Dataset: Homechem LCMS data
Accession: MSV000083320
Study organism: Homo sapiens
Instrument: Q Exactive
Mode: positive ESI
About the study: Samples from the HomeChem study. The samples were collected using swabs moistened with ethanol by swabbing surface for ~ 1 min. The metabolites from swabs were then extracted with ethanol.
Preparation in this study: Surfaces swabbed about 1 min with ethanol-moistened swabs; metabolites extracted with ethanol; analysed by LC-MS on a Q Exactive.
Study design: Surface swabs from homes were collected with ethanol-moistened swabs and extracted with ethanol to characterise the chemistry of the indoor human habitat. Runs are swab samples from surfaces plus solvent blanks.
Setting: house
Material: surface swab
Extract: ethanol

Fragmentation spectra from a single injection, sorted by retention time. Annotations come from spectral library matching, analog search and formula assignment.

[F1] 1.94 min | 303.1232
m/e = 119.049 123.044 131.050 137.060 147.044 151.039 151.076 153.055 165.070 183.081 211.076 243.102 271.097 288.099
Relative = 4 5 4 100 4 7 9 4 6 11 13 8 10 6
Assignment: Ion formula C17H19O5+; adduct and structure open.
Peak formulas, by exact mass: 123.044 = C7H7O2+; 131.050 = C9H7O+; 137.060 = C8H9O2+; 147.044 = C9H7O2+; 151.039 = C8H7O3+; 151.076 = C9H11O2+; 153.055 = C8H9O3+; 165.070 = C13H9+; 183.081 = C13H11O+; 211.076 = C14H11O2+; 243.102 = C15H15O3+; 271.097 = C16H15O4+

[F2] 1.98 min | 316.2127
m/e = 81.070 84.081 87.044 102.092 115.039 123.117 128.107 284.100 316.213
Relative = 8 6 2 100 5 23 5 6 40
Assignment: Ion C16H30NO5+, likely [M+H]+ of C16H29NO5; structure open. Likely class: Fatty Acyls.
Structure candidates for C16H29NO5 [M+H]+, most likely first: COC(=O)CCC(=O)OCCN1C(C)(C)CC(O)CC1(C)C 0.11; CC1(C)CC(OC(=O)CCCC(=O)O)CC(C)(C)N1CCO (in silico) 0.03; COC(=O)CCC(=O)OC1CC(C)(C)N(CCO)C(C)(C)C1 (in silico) 0.03; not listed 0.83
Peak formulas, by exact mass: 81.070 = C6H9+; 84.081 = C5H10N+; 102.092 = C5H12NO+; 115.039 = C5H7O3+; 123.117 = C9H15+; 128.107 = C7H14NO+; 316.213 = C16H30NO5+ precursor

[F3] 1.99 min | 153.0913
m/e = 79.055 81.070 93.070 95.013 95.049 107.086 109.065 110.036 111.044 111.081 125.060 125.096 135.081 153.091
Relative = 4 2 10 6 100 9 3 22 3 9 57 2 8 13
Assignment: Ion formula C9H13O2+; adduct and structure open.
Peak formulas, by exact mass: 79.055 = C6H7+; 93.070 = C7H9+; 95.013 = C5H3O2+; 95.049 = C6H7O+; 107.086 = C8H11+; 110.036 = C6H6O2+•; 111.081 = C7H11O+; 125.060 = C7H9O2+; 135.081 = C9H11O+; 153.091 = C9H13O2+ precursor

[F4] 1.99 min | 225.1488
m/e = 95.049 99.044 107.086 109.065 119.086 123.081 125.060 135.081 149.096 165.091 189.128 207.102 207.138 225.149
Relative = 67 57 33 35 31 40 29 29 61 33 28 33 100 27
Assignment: Ion C13H21O3+, likely [M+H]+ of C13H20O3; structure open.
Peak formulas, by exact mass: 95.049 = C6H7O+; 99.044 = C5H7O2+; 107.086 = C8H11+; 109.065 = C7H9O+; 119.086 = C9H11+; 123.081 = C8H11O+; 125.060 = C7H9O2+; 135.081 = C9H11O+; 149.096 = C10H13O+; 165.091 = C10H13O2+; 189.128 = C13H17O+; 207.138 = C13H19O2+; 225.149 = C13H21O3+ precursor

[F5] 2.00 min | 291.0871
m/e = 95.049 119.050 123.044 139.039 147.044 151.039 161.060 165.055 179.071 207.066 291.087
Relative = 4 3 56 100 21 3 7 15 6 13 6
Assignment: epicatechin, C15H14O6, [M+H]+, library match (level 2). SMILES Oc1cc(O)c2c(c1)OC(c1ccc(O)c(O)c1)C(O)C2 The spectrum does not separate it from 3`,4,4`,5,7-Pentahydroxyflavan (Oc1cc(O)c2c(c1)OC(c1ccc(O)c(O)c1)CC2O).
Peak formulas, by exact mass: 95.049 = C6H7O+; 119.050 = C8H7O+; 123.044 = C7H7O2+; 139.039 = C7H7O3+; 147.044 = C9H7O2+; 151.039 = C8H7O3+; 161.060 = C10H9O2+; 165.055 = C9H9O3+; 179.071 = C10H11O3+; 207.066 = C11H11O4+; 291.087 = C15H15O6+ precursor

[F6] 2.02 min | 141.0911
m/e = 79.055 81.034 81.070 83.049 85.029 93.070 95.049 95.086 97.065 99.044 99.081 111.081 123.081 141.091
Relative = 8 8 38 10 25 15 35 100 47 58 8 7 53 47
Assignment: Ion formula C8H13O2+; adduct and structure open.
Peak formulas, by exact mass: 79.055 = C6H7+; 81.034 = C5H5O+; 81.070 = C6H9+; 83.049 = C5H7O+; 85.029 = C4H5O2+; 93.070 = C7H9+; 95.049 = C6H7O+; 95.086 = C7H11+; 97.065 = C6H9O+; 99.044 = C5H7O2+; 99.081 = C6H11O+; 111.081 = C7H11O+; 123.081 = C8H11O+; 141.091 = C8H13O2+ precursor

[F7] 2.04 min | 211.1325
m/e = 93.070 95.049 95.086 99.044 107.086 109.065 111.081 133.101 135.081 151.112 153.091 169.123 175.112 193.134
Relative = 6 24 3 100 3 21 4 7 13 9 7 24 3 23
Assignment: Ion formula C12H19O3+; adduct and structure open.
Peak formulas, by exact mass: 93.070 = C7H9+; 95.049 = C6H7O+; 99.044 = C5H7O2+; 109.065 = C7H9O+; 133.101 = C10H13+; 135.081 = C9H11O+; 151.112 = C10H15O+; 153.091 = C9H13O2+; 169.123 = C10H17O2+

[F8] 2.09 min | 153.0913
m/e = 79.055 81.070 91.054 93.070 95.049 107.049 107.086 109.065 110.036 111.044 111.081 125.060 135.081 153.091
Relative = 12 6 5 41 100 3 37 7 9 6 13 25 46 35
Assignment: Ion formula C9H13O2+; adduct and structure open.
Peak formulas, by exact mass: 79.055 = C6H7+; 81.070 = C6H9+; 91.054 = C7H7+; 93.070 = C7H9+; 95.049 = C6H7O+; 107.086 = C8H11+; 109.065 = C7H9O+; 111.044 = C6H7O2+; 111.081 = C7H11O+; 125.060 = C7H9O2+; 135.081 = C9H11O+; 153.091 = C9H13O2+ precursor

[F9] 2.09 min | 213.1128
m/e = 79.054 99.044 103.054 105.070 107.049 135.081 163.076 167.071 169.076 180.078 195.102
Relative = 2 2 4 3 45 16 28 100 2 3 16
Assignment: Ion formula C11H17O4+; adduct and structure open. Likely class: Phenols.
Peak formulas, by exact mass: 107.049 = C7H7O+; 135.081 = C9H11O+; 163.076 = C10H11O2+; 167.071 = C9H11O3+; 195.102 = C11H15O3+

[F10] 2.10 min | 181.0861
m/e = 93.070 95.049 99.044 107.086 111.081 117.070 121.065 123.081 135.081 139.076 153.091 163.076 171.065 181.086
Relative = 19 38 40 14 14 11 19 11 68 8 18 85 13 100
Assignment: Ion formula C10H13O3+; adduct and structure open.
Peak formulas, by exact mass: 93.070 = C7H9+; 95.049 = C6H7O+; 99.044 = C5H7O2+; 107.086 = C8H11+; 111.081 = C7H11O+; 117.070 = C9H9+; 121.065 = C8H9O+; 123.081 = C8H11O+; 135.081 = C9H11O+; 139.076 = C8H11O2+; 153.091 = C9H13O2+; 163.076 = C10H11O2+; 181.086 = C10H13O3+ precursor

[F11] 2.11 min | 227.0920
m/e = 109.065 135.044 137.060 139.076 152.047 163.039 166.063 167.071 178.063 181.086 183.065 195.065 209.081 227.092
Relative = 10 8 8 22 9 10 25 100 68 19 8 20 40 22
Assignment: Ion formula C11H15O5+; adduct and structure open.
Peak formulas, by exact mass: 109.065 = C7H9O+; 135.044 = C8H7O2+; 137.060 = C8H9O2+; 139.076 = C8H11O2+; 163.039 = C9H7O3+; 166.063 = C9H10O3+•; 167.071 = C9H11O3+; 178.063 = C10H10O3+•; 181.086 = C10H13O3+; 183.065 = C9H11O4+; 195.065 = C10H11O4+; 209.081 = C11H13O4+; 227.092 = C11H15O5+ precursor

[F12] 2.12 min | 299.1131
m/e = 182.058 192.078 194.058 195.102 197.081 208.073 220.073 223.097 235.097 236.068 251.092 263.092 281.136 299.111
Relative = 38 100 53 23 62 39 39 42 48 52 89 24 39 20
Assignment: Ion formula C14H19O7+; adduct and structure open.
Peak formulas, by exact mass: 182.058 = C9H10O4+•; 192.078 = C11H12O3+•; 194.058 = C10H10O4+•; 195.102 = C11H15O3+; 197.081 = C10H13O4+; 208.073 = C11H12O4+•; 220.073 = C12H12O4+•; 223.097 = C12H15O4+; 235.097 = C13H15O4+; 236.068 = C12H12O5+•; 251.092 = C13H15O5+; 263.092 = C14H15O5+; 299.111 = C14H19O7+ precursor

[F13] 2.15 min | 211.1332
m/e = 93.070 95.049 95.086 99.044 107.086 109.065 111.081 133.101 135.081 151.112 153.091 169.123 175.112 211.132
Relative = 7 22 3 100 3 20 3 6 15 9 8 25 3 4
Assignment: Ion formula C12H19O3+; adduct and structure open.
Peak formulas, by exact mass: 93.070 = C7H9+; 95.049 = C6H7O+; 99.044 = C5H7O2+; 109.065 = C7H9O+; 133.101 = C10H13+; 135.081 = C9H11O+; 151.112 = C10H15O+; 153.091 = C9H13O2+; 169.123 = C10H17O2+; 211.132 = C12H19O3+ precursor

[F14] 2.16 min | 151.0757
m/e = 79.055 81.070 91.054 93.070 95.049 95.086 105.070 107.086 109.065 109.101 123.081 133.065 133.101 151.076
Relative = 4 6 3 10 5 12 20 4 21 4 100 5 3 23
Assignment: Ion formula C9H11O2+; adduct and structure open. Possibly formed in the source.
Peak formulas, by exact mass: 79.055 = C6H7+; 81.070 = C6H9+; 93.070 = C7H9+; 95.049 = C6H7O+; 95.086 = C7H11+; 105.070 = C8H9+; 109.065 = C7H9O+; 123.081 = C8H11O+; 133.065 = C9H9O+; 151.076 = C9H11O2+ precursor

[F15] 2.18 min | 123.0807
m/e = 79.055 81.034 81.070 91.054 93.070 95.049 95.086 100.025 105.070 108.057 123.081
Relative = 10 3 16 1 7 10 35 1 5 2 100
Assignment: Ion formula C8H11O+; adduct and structure open.
Peak formulas, by exact mass: 79.055 = C6H7+; 81.034 = C5H5O+; 81.070 = C6H9+; 93.070 = C7H9+; 95.049 = C6H7O+; 95.086 = C7H11+; 105.070 = C8H9+; 123.081 = C8H11O+ precursor

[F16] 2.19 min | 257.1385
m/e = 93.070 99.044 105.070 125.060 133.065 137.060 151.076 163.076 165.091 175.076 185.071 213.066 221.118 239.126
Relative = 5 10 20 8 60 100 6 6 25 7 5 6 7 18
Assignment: Ion formula C13H21O5+; adduct and structure open.
Peak formulas, by exact mass: 93.070 = C7H9+; 99.044 = C5H7O2+; 105.070 = C8H9+; 125.060 = C7H9O2+; 133.065 = C9H9O+; 137.060 = C8H9O2+; 151.076 = C9H11O2+; 163.076 = C10H11O2+; 165.091 = C10H13O2+; 175.076 = C11H11O2+; 221.118 = C13H17O3+

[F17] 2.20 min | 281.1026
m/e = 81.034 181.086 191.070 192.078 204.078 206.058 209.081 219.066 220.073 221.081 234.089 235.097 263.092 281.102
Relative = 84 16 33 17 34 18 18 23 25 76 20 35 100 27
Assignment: Ion formula C14H17O6+; adduct and structure open.
Peak formulas, by exact mass: 81.034 = C5H5O+; 181.086 = C10H13O3+; 191.070 = C11H11O3+; 192.078 = C11H12O3+•; 204.078 = C12H12O3+•; 206.058 = C11H10O4+•; 209.081 = C11H13O4+; 219.066 = C12H11O4+; 220.073 = C12H12O4+•; 221.081 = C12H13O4+; 234.089 = C13H14O4+•; 235.097 = C13H15O4+; 263.092 = C14H15O5+; 281.102 = C14H17O6+ precursor

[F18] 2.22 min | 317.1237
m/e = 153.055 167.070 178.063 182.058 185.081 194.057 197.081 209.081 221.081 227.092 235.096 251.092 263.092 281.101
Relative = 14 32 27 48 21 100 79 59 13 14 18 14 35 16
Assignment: Ion C14H21O8+, likely [M+H]+ of C14H20O8; structure open.
Peak formulas, by exact mass: 153.055 = C8H9O3+; 167.070 = C9H11O3+; 178.063 = C10H10O3+•; 182.058 = C9H10O4+•; 185.081 = C9H13O4+; 194.057 = C10H10O4+•; 197.081 = C10H13O4+; 209.081 = C11H13O4+; 221.081 = C12H13O4+; 227.092 = C11H15O5+; 235.096 = C13H15O4+; 251.092 = C13H15O5+; 263.092 = C14H15O5+; 281.101 = C14H17O6+

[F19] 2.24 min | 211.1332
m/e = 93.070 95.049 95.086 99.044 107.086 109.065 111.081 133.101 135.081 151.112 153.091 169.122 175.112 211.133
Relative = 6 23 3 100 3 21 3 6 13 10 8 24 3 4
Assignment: Ion formula C12H19O3+; adduct and structure open.
Peak formulas, by exact mass: 93.070 = C7H9+; 95.049 = C6H7O+; 99.044 = C5H7O2+; 109.065 = C7H9O+; 133.101 = C10H13+; 135.081 = C9H11O+; 151.112 = C10H15O+; 153.091 = C9H13O2+; 169.122 = C10H17O2+; 211.133 = C12H19O3+ precursor

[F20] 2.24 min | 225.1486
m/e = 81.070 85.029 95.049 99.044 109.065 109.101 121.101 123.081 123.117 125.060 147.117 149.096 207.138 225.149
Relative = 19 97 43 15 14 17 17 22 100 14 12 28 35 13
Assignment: Ion formula C13H21O3+; adduct and structure open.
Peak formulas, by exact mass: 81.070 = C6H9+; 85.029 = C4H5O2+; 95.049 = C6H7O+; 99.044 = C5H7O2+; 109.065 = C7H9O+; 109.101 = C8H13+; 121.101 = C9H13+; 123.081 = C8H11O+; 123.117 = C9H15+; 125.060 = C7H9O2+; 147.117 = C11H15+; 149.096 = C10H13O+; 207.138 = C13H19O2+; 225.149 = C13H21O3+ precursor

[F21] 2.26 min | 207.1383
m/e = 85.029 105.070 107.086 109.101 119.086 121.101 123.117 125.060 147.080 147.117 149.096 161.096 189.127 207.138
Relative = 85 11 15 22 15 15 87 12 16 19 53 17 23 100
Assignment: Ion formula C13H19O2+; adduct and structure open.
Peak formulas, by exact mass: 85.029 = C4H5O2+; 105.070 = C8H9+; 107.086 = C8H11+; 109.101 = C8H13+; 119.086 = C9H11+; 121.101 = C9H13+; 123.117 = C9H15+; 125.060 = C7H9O2+; 147.080 = C10H11O+; 147.117 = C11H15+; 149.096 = C10H13O+; 161.096 = C11H13O+; 189.127 = C13H17O+; 207.138 = C13H19O2+ precursor

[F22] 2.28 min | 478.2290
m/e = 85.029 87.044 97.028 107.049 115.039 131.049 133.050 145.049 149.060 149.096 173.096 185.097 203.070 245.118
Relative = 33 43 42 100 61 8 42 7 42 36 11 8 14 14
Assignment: C21H32O11, [M+NH4]+, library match (level 2). SMILES CC(CCc1ccc(O)cc1)OC1OC(COC2OCC(O)(CO)C2O)C(O)C(O)C1O Stereochemistry is not determined. Class: Fatty Acyls.
Peak formulas, by exact mass: 85.029 = C4H5O2+; 87.044 = C4H7O2+; 97.028 = C5H5O2+; 107.049 = C7H7O+; 115.039 = C5H7O3+; 131.049 = C9H7O+; 133.050 = C5H9O4+; 145.049 = C6H9O4+; 149.060 = C9H9O2+; 149.096 = C10H13O+; 173.096 = C12H13O+; 185.097 = C13H13O+; 203.070 = C12H11O3+; 245.118 = C15H17O3+

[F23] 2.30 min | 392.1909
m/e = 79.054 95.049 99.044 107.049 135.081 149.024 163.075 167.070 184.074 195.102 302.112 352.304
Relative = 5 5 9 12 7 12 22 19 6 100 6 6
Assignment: Ion C17H30NO9+, likely [M+NH4]+ of C17H26O9; structure open.
Peak formulas, by exact mass: 79.054 = C6H7+; 95.049 = C6H7O+; 99.044 = C5H7O2+; 107.049 = C7H7O+; 135.081 = C9H11O+; 149.024 = C8H5O3+; 163.075 = C10H11O2+; 167.070 = C9H11O3+; 195.102 = C11H15O3+

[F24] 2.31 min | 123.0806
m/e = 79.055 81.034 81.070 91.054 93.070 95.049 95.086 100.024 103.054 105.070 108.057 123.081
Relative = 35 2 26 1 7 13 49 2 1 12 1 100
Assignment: Ion formula C8H11O+; adduct and structure open.
Peak formulas, by exact mass: 79.055 = C6H7+; 81.070 = C6H9+; 93.070 = C7H9+; 95.049 = C6H7O+; 95.086 = C7H11+; 105.070 = C8H9+; 123.081 = C8H11O+ precursor

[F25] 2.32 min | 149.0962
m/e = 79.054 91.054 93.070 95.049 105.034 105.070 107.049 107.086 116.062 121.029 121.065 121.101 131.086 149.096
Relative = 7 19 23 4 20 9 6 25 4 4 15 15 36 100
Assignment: Ion formula C10H13O+; adduct and structure open.
Peak formulas, by exact mass: 79.054 = C6H7+; 91.054 = C7H7+; 93.070 = C7H9+; 95.049 = C6H7O+; 105.034 = C7H5O+; 105.070 = C8H9+; 107.049 = C7H7O+; 107.086 = C8H11+; 121.065 = C8H9O+; 121.101 = C9H13+; 131.086 = C10H11+; 149.096 = C10H13O+ precursor

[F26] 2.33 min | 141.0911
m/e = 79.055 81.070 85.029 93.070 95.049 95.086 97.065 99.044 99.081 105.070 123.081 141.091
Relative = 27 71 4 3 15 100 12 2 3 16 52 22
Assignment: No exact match. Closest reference: Terrein, CC=CC1=CC(=O)C(O)C1O ([M+H]+ 155.0703), shifted by -13.9793 (+H2 -O). (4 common, 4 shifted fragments) Likely C8H12O2, observed as [M+H]+. Most simply a carbonyl reduced to CH2, position undetermined.
Peak formulas, by exact mass: 79.055 = C6H7+; 81.070 = C6H9+; 93.070 = C7H9+; 95.049 = C6H7O+; 95.086 = C7H11+; 97.065 = C6H9O+; 105.070 = C8H9+; 123.081 = C8H11O+; 141.091 = C8H13O2+ precursor

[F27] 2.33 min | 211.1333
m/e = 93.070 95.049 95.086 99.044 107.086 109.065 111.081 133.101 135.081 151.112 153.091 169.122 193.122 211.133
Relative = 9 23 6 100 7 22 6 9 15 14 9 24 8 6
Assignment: Ion formula C12H19O3+; adduct and structure open.
Peak formulas, by exact mass: 93.070 = C7H9+; 95.049 = C6H7O+; 95.086 = C7H11+; 99.044 = C5H7O2+; 107.086 = C8H11+; 109.065 = C7H9O+; 111.081 = C7H11O+; 133.101 = C10H13+; 135.081 = C9H11O+; 151.112 = C10H15O+; 153.091 = C9H13O2+; 169.122 = C10H17O2+; 193.122 = C12H17O2+; 211.133 = C12H19O3+ precursor

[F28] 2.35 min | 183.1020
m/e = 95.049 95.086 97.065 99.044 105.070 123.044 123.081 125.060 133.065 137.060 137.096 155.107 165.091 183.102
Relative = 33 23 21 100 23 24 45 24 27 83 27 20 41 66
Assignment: Ion formula C10H15O3+; adduct and structure open.
Peak formulas, by exact mass: 95.049 = C6H7O+; 95.086 = C7H11+; 97.065 = C6H9O+; 99.044 = C5H7O2+; 105.070 = C8H9+; 123.044 = C7H7O2+; 123.081 = C8H11O+; 125.060 = C7H9O2+; 133.065 = C9H9O+; 137.060 = C8H9O2+; 137.096 = C9H13O+; 155.107 = C9H15O2+; 165.091 = C10H13O2+; 183.102 = C10H15O3+ precursor

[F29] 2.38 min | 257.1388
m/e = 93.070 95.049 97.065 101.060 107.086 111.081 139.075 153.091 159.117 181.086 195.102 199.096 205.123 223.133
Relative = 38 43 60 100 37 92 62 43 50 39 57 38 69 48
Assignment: Ion formula probably C13H21O5+.
Peak formulas, by exact mass: 93.070 = C7H9+; 95.049 = C6H7O+; 97.065 = C6H9O+; 101.060 = C5H9O2+; 107.086 = C8H11+; 111.081 = C7H11O+; 139.075 = C8H11O2+; 153.091 = C9H13O2+; 159.117 = C12H15+; 181.086 = C10H13O3+; 195.102 = C11H15O3+; 199.096 = C10H15O4+

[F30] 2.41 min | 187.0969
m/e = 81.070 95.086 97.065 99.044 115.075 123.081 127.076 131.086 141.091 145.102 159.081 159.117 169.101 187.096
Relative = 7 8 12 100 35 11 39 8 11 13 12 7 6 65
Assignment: Ion formula C9H15O4+; adduct and structure open.
Peak formulas, by exact mass: 81.070 = C6H9+; 95.086 = C7H11+; 97.065 = C6H9O+; 99.044 = C5H7O2+; 115.075 = C6H11O2+; 123.081 = C8H11O+; 127.076 = C7H11O2+; 141.091 = C8H13O2+; 187.096 = C9H15O4+ precursor

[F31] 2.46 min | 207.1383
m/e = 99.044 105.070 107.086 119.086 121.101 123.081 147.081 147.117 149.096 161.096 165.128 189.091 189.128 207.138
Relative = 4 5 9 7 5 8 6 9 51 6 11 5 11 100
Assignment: Ion formula C13H19O2+; adduct and structure open.
Peak formulas, by exact mass: 99.044 = C5H7O2+; 105.070 = C8H9+; 107.086 = C8H11+; 119.086 = C9H11+; 121.101 = C9H13+; 123.081 = C8H11O+; 147.081 = C10H11O+; 147.117 = C11H15+; 149.096 = C10H13O+; 161.096 = C11H13O+; 165.128 = C11H17O+; 189.128 = C13H17O+; 207.138 = C13H19O2+ precursor

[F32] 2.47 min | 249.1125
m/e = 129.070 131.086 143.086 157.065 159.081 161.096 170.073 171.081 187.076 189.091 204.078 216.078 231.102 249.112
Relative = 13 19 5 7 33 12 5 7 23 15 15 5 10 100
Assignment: Ion formula C14H17O4+; adduct and structure open.
Peak formulas, by exact mass: 129.070 = C10H9+; 131.086 = C10H11+; 143.086 = C11H11+; 157.065 = C11H9O+; 159.081 = C11H11O+; 161.096 = C11H13O+; 170.073 = C12H10O+•; 171.081 = C12H11O+; 187.076 = C12H11O2+; 189.091 = C12H13O2+; 204.078 = C12H12O3+•; 216.078 = C13H12O3+•; 231.102 = C14H15O3+; 249.112 = C14H17O4+ precursor

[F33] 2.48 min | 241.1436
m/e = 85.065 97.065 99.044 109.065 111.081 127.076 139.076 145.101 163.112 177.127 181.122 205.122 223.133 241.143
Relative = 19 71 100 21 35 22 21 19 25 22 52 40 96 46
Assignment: Ion formula C13H21O4+; adduct and structure open.
Peak formulas, by exact mass: 85.065 = C5H9O+; 97.065 = C6H9O+; 99.044 = C5H7O2+; 109.065 = C7H9O+; 111.081 = C7H11O+; 127.076 = C7H11O2+; 139.076 = C8H11O2+; 145.101 = C11H13+; 163.112 = C11H15O+; 177.127 = C12H17O+; 181.122 = C11H17O2+; 205.122 = C13H17O2+; 223.133 = C13H19O3+; 241.143 = C13H21O4+ precursor
